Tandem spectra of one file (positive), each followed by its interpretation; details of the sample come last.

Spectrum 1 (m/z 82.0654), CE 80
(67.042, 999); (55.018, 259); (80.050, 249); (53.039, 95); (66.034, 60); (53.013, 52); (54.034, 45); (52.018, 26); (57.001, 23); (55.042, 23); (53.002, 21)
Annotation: Ion C5H8N+, likely [M+H]+ of C5H7N; structure open. Estimated probability 0.92.
Peaks:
  66.034 C4H4N+
  54.034 C3H4N+
  53.039 C4H5+

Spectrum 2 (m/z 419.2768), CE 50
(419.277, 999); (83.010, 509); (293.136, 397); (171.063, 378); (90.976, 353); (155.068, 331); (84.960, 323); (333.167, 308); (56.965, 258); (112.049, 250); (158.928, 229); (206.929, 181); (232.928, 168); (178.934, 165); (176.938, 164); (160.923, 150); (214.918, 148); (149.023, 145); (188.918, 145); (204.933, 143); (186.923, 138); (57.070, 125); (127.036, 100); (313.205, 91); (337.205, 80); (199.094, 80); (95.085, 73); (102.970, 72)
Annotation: Ion C23H40NaO5+, likely [M+Na]+ of C23H40O5; structure open. Another ion of the same compound would help confirm this. Estimated probability 0.91.
Peaks:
  419.277 C23H40NaO5+ (precursor)
  333.167 C17H26NaO5+
  293.136 C14H22NaO5+
  199.094 C8H16NaO4+
  171.063 C6H12NaO4+
  155.068 C6H12NaO3+
  149.023 C8H5O3+
  127.036 C4H8NaO3+
  95.085 C7H11+
  83.010 C2H4NaO2+
  57.070 C4H9+

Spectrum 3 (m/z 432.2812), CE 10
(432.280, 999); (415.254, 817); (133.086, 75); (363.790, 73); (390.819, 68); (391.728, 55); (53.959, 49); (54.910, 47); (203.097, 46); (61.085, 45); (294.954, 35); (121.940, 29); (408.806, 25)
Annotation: The ion is C18H42NO10+. Another ion of the same compound would help confirm this. Estimated probability 0.93.
Peaks:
  432.280 C18H42NO10+ (precursor)
  415.254 C18H39O10+
  133.086 C6H13O3+

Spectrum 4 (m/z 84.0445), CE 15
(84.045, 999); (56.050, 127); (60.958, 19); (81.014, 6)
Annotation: Ion C4H6NO+, likely [M+H]+ of C4H5NO; structure open. Estimated probability 0.92.
Structure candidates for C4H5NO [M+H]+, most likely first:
  3-methylideneazetidin-2-one, C=C1CNC1=O: 5%
  allyl isocyanate, C=CCN=C=O: 3%
  3-ethenylaziridin-2-one, C=CC1NC1=O: 3%
  none of these: 89%
Peaks:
  84.045 C4H6NO+ (precursor)
  56.050 C3H6N+

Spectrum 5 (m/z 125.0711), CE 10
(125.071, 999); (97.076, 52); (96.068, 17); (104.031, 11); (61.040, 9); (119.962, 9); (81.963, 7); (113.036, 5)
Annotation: Ion C6H9N2O+, likely [M+H]+ of C6H8N2O; structure open. Estimated probability 0.95.
Structure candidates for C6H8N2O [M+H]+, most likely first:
  2-(5-methyl-4H-imidazol-2-yl)acetaldehyde, CC1=NC(CC=O)=NC1: 13%
  3,4-dimethylpyrazole-4-carbaldehyde, CC1=NN=CC1(C)C=O: 13%
  2-(2-methyl-1H-imidazol-5-yl)acetaldehyde, Cc1ncc(CC=O)[nH]1: 3%
  none of these: 71%
Peaks:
  125.071 C6H9N2O+ (precursor)
  97.076 C5H9N2+

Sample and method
Source given for the study: Homo sapiens
Project: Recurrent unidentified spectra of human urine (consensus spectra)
